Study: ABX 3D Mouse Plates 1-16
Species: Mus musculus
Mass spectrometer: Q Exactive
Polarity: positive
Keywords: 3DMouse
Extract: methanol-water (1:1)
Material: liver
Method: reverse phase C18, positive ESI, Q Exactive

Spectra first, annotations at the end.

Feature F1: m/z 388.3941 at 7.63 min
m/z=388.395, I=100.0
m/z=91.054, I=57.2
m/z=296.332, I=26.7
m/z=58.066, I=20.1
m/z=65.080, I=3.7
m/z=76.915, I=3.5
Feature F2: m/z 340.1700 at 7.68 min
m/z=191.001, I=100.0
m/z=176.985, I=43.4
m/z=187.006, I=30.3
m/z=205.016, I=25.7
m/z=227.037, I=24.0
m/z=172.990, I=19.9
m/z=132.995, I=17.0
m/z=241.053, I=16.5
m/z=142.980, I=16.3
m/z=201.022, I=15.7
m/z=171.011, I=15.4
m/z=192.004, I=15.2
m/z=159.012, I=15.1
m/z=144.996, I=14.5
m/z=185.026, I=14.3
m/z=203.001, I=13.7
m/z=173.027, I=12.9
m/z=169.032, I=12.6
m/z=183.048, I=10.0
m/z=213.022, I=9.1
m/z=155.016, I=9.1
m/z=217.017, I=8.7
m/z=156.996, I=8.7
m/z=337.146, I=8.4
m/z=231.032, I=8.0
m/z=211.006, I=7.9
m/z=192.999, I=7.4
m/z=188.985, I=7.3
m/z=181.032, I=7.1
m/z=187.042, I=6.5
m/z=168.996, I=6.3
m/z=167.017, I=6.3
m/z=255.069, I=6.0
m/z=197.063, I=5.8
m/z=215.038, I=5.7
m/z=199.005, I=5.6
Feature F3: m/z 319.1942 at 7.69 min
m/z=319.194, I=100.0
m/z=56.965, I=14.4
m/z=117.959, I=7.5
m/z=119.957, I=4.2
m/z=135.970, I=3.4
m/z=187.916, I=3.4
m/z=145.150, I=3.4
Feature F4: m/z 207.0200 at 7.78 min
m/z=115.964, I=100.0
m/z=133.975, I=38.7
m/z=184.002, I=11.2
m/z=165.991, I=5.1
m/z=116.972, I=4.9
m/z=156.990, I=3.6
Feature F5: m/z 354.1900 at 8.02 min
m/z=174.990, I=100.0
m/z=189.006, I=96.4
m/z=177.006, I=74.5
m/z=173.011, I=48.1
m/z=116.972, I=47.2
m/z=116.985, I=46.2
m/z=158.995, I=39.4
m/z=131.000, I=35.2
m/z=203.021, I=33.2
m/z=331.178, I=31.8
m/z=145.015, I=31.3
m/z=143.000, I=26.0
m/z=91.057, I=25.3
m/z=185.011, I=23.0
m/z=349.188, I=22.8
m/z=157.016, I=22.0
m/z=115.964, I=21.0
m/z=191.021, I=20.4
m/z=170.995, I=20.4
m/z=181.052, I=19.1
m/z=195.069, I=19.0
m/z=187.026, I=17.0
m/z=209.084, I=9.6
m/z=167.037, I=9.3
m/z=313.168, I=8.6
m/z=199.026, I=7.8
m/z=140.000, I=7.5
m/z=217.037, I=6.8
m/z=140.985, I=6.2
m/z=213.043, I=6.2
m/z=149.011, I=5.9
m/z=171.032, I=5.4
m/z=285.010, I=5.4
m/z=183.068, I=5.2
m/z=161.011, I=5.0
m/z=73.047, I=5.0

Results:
F1 (388.3941): [M]+ of C27H50N: N-Benzyldimethylstearyl ammonium, CCCCCCCCCCCCCCCCCC[N+](C)(C)Cc1ccccc1, or an isomer much like it. Class: Benzene and substituted derivatives.
Ranked candidates for C27H50N [M]+: N-Benzyldimethylstearyl ammonium, CCCCCCCCCCCCCCCCCC[N+](C)(C)Cc1ccccc1, p=97% | something else, p=3%
Fragment ions: m/z 388.395 precursor | m/z 296.332 C20H42N+ (loss of C7H8) | m/z 91.054 C7H7+ | m/z 58.066 C3H8N+
F2 (340.1700): No confident match or formula.
F3 (319.1942): No annotation.
F4 (207.0200): No confident match or formula.
F5 (354.1900): Unknown.
